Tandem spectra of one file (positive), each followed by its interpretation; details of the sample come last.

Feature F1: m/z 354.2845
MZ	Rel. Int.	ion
57.0706	3
59.0500	16	C3H7O+
87.0445	6	C4H7O2+
101.0966	3
103.0758	100	C5H11O2+
119.0705	5	C5H11O3+
163.1329	2
175.1330	21	C9H19O3+ (C8H21NO3 lost)
354.2855	9	precursor
ID: Ion C17H40NO6+, likely [M+NH4]+ of C17H36O6; structure open. Likely class: Organooxygen compounds. (p = 0.94). RT 0.2 min.
Candidates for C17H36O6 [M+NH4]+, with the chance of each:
- CCCCOCCOCCOCOCCOCCOCCCC (0.25)
- other (0.75)

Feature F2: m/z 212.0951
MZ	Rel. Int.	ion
53.9322	1
53.9851	2
53.9923	1
58.0660	4	C3H8N+ (C4H10O4S lost)
72.0815	3	C4H10N+ (C3H8O4S lost)
90.0919	4	C4H12NO+ (C3H6O3S lost)
123.0113	3	C3H7O3S+ (C4H11NO lost)
168.0676	1
212.0951	100	precursor
ID: Ion formula C7H18NO4S+; adduct and structure open. Likely class: Organic sulfonic acids and derivatives. (p = 1.00). RT 0.3 min.
Candidates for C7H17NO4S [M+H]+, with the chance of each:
- C[N+](C)(CCO)CCCS(=O)(=O)[O-] (0.30)
- other (0.70)

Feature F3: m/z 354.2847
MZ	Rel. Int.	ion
59.0500	17	C3H7O+
87.0448	8	C4H7O2+
89.0413	4
102.9897	5
103.0758	100	C5H11O2+
119.0704	5	C5H11O3+
147.9692	6
175.1331	27	C9H19O3+ (C8H21NO3 lost)
263.9274	5
ID: Ion C17H40NO6+, likely [M+NH4]+ of C17H36O6; structure open. Likely class: Organooxygen compounds. (p = 0.92). RT 1.5 min.
Candidates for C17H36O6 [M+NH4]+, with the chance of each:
- CCCCOCCOCCOCOCCOCCOCCCC (0.24)
- other (0.76)

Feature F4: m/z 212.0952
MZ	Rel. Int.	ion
53.9895	1
58.0660	4	C3H8N+ (C4H10O4S lost)
59.0498	1	C3H7O+ (C4H11NO3S lost)
64.0576	1
72.0815	2	C4H10N+ (C3H8O4S lost)
88.0762	1	C4H10NO+ (C3H8O3S lost)
90.0922	4	C4H12NO+ (C3H6O3S lost)
123.0112	4	C3H7O3S+ (C4H11NO lost)
168.0690	1	C5H14NO3S+ (C2H4O lost)
212.0951	100	precursor
ID: Ion formula C7H18NO4S+; adduct and structure open. Likely class: Organic sulfonic acids and derivatives. (p = 1.00). RT 1.6 min.

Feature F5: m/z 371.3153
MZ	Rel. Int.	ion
55.0551	24	C4H7+
57.0707	14	C4H9+ (*CCCC)
71.0863	17	C5H11+
83.0497	10	C5H7O+
101.0603	29	C5H9O2+
111.0445	34	C6H7O2+
129.0548	100	C6H9O3+
147.0652	83	C6H11O4+
196.7843	2
210.8051	6
210.8284	4
241.1793	9
259.1899	9
301.7952	3
ID: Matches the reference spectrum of Di(2-ethylhexyl) adipate. Formula C22H42O4, ion [M+H]+, structure CCCCC(CC)COC(=O)CCCCC(=O)OCC(CC)CCCC. Stereochemistry is not determined. Class: Lipids and lipid-like molecules / Fatty Acyls. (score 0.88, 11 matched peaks). RT 2.4 min.

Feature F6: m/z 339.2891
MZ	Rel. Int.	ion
55.0551	13	C4H7+
57.0343	5	C3H5O+
57.0708	5	C4H9+
67.0550	5	C5H7+
69.0705	12	C5H9+
81.0706	7	C6H9+
83.0860	9	C6H11+
95.0861	6	C7H11+
109.1015	5	C8H13+
121.1014	5	C9H13+
210.7982	7
257.2679	6
283.1682	5
339.2889	100	precursor
ID: Ion formula C21H39O3+; adduct and structure open. Likely class: Glycerolipids. (p = 1.00). RT 2.4 min.

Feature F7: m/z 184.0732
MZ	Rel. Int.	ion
54.0037	5
60.0817	4	C3H10N+ (C2H5O4P lost)
71.0738	5
86.0970	28	C5H12N+ (H3PO4 lost)
98.9846	14	H4O4P+ (C5H11N lost)
111.0468	6
124.9999	23	C2H6O4P+ (C3H9N lost)
184.0730	100	precursor
ID: Ion formula C5H15NO4P+; adduct and structure open. Possibly formed in the source. (p = 1.00). RT 2.4 min.

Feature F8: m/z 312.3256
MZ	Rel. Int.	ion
53.9905	1
57.0707	2	C4H9+
72.0452	1	C3H6NO+
90.0256	1
215.9857	1
312.3259	100	precursor
ID: Ion formula C20H42NO+; adduct and structure open. (p = 0.96). RT 2.6 min.
Candidates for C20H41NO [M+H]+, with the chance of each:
- N,N-diethylhexadecanamide, CCCCCCCCCCCCCCCC(=O)N(CC)CC (0.06)
- Icosanamide, CCCCCCCCCCCCCCCCCCCC(N)=O (0.03)
- CCNC(=O)C(CCC(C)CC(C)(C)C)C(C)CC(C)(C)C (0.03)
- other (0.88)

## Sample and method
Species: Homo sapiens
Instrument: Thermo Q Exactive HF hybrid Orbitrap
Material: cultured PDAC cells
Treatment: DON (6-diazo-5-oxo-L-norleucine)
Run details: chromatography: HILIC; WatersTM CSH-C18 (2.1 x100 mm, 1.7 μm)
Dataset: Targeting Pancreatic Cancer Metabolic Dependencies through Glutamine Antagonism (Lipidomics-human)
